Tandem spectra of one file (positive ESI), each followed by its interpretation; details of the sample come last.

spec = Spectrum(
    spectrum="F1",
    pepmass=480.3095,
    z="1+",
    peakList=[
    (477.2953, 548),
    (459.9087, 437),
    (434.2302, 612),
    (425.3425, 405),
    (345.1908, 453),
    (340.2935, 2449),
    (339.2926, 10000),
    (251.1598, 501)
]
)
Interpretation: Lipid: LPE 18:1 (C23H46NO7P, [M+H]+). Elutes at 353 s.

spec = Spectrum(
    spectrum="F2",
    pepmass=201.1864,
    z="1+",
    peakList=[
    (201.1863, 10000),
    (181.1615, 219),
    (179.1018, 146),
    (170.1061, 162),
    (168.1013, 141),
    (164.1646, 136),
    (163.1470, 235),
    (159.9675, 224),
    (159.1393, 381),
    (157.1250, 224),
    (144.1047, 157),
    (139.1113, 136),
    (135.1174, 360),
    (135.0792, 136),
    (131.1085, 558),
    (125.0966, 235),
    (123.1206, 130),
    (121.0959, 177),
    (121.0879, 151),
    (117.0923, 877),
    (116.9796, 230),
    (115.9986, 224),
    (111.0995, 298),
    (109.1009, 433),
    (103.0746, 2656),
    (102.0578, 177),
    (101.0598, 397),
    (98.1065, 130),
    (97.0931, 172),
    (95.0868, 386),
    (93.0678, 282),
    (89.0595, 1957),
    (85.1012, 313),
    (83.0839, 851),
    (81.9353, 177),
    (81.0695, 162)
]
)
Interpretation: The ion is C12H25O2+. Likely class: Fatty Acyls. Estimated probability 1.00. Elutes at 367 s.
Peaks: m/z 81.0695 C6H9+; m/z 85.1012 C6H13+; m/z 95.0868 C7H11+; m/z 101.0598 C5H9O2+; m/z 103.0746 C5H11O2+ (loss of C7H14); m/z 109.1009 C8H13+ (loss of C4H12O2); m/z 117.0923 C6H13O2+ (loss of C6H12); m/z 135.1174 C10H15+ (loss of C2H10O2); m/z 139.1113 C9H15O+ (loss of C3H10O); m/z 159.1393 C9H19O2+ (loss of C3H6); m/z 201.1863 C12H25O2+ precursor

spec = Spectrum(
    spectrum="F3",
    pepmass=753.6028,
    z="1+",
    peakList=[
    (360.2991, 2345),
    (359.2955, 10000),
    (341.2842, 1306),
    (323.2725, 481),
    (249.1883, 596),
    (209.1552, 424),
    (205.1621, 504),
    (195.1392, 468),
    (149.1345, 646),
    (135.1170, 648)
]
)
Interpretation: The ion is C48H81O6+. Likely class: Steroids and steroid derivatives. Estimated probability 1.00. Elutes at 369 s.
Peaks: m/z 135.1170 C10H15+; m/z 195.1392 C12H19O2+; m/z 209.1552 C13H21O2+; m/z 323.2725 C24H35+; m/z 341.2842 C24H37O+; m/z 359.2955 C24H39O2+

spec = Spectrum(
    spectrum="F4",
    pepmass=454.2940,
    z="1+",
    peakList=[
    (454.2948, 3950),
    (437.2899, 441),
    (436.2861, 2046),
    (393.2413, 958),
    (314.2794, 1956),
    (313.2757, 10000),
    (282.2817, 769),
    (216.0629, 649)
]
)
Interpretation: Lipid: LPE 16:0 (C21H44NO7P, [M+H]+). Branching and the place of the chain on the backbone are not determined. Elutes at 353 s.
Peaks: m/z 216.0629 C5H15NO6P+; m/z 313.2757 C19H37O3+; m/z 393.2413 C19H38O6P+ (loss of C2H7NO); m/z 454.2948 C21H45NO7P+ precursor

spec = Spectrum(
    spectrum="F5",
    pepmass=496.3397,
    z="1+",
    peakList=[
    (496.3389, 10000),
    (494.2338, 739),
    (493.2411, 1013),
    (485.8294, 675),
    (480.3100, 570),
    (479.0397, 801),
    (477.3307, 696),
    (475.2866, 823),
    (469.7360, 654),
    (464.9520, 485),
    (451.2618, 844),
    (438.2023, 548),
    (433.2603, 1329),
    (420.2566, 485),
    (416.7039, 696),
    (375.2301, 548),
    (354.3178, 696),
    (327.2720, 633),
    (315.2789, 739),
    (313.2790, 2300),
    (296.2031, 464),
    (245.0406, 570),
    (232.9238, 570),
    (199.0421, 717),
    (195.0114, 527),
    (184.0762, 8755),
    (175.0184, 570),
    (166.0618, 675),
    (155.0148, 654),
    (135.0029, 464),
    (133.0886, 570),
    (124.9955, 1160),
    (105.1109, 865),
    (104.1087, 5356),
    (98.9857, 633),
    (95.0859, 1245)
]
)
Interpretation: The ion is C24H51NO7P+. Likely class: Glycerophospholipids. Estimated probability 1.00. Elutes at 372 s.
Peaks: m/z 95.0859 C7H11+; m/z 166.0618 C5H13NO3P+; m/z 184.0762 C12H10NO+; m/z 480.3100 C23H47NO7P+ (loss of CH4); m/z 496.3389 C24H51NO7P+ precursor

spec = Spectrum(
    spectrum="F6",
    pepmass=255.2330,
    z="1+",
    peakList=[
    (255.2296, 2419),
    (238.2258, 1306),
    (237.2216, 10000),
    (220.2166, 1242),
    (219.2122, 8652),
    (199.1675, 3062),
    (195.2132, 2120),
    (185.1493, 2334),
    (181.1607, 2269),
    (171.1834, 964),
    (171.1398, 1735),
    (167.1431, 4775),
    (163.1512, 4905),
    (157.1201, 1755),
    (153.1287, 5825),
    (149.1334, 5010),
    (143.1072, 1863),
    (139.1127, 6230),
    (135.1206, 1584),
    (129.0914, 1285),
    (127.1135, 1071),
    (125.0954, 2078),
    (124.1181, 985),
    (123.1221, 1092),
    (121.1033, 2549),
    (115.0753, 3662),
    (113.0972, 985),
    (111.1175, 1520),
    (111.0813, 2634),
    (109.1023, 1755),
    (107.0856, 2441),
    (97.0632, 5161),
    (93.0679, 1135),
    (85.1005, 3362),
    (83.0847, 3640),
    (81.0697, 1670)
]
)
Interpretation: The ion is C16H31O2+. Estimated probability 1.00. Elutes at 335 s.
Peaks: m/z 81.0697 C6H9+; m/z 83.0847 C6H11+; m/z 85.1005 C6H13+; m/z 107.0856 C8H11+; m/z 109.1023 C8H13+; m/z 111.0813 C7H11O+; m/z 111.1175 C8H15+; m/z 113.0972 C7H13O+; m/z 115.0753 C6H11O2+; m/z 125.0954 C8H13O+; m/z 129.0914 C7H13O2+; m/z 139.1127 C9H15O+; m/z 143.1072 C8H15O2+; m/z 153.1287 C10H17O+; m/z 167.1431 C11H19O+ (loss of C5H12O); m/z 219.2122 C16H27+ (loss of 2 H2O); m/z 237.2216 C16H29O+ (loss of H2O); m/z 255.2296 C16H31O2+ precursor

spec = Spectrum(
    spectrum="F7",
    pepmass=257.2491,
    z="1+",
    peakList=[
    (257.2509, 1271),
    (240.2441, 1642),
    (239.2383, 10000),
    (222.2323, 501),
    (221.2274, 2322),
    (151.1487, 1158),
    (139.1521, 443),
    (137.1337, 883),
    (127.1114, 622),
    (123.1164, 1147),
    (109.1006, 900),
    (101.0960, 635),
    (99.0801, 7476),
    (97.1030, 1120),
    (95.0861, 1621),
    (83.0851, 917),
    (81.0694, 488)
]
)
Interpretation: Ion C16H33O2+, likely [M+H]+ of C16H32O2; structure open. Likely class: Fatty Acyls. Estimated probability 0.87. Elutes at 362 s.
Peaks: m/z 81.0694 C6H9+; m/z 83.0851 C6H11+; m/z 95.0861 C7H11+; m/z 99.0801 C6H11O+; m/z 101.0960 C6H13O+; m/z 109.1006 C8H13+; m/z 123.1164 C9H15+; m/z 127.1114 C8H15O+; m/z 137.1337 C10H17+; m/z 221.2274 C16H29+ (loss of 2 H2O); m/z 239.2383 C16H31O+ (loss of H2O)
Chance of each structure for C16H32O2 [M+H]+: 1-(2-methyloxan-2-yl)decan-1-ol, CCCCCCCCCC(O)C1(C)CCCCO1: 0.11; other: 0.89

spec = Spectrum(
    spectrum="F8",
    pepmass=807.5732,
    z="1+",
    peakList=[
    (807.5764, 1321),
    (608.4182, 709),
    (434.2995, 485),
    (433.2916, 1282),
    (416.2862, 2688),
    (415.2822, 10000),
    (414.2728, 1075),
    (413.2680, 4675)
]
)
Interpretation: The ion is C48H80NaO8+. Likely class: Steroids and steroid derivatives. Estimated probability 1.00. Elutes at 317 s.

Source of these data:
Species: Homo sapiens
Mass spectrometer: impact
Clinical group: healthy
Time: day 18
Method: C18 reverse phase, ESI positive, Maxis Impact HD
Material: feces
Extract: ethanol-water (9:1)
Project: Malawi Legume Study
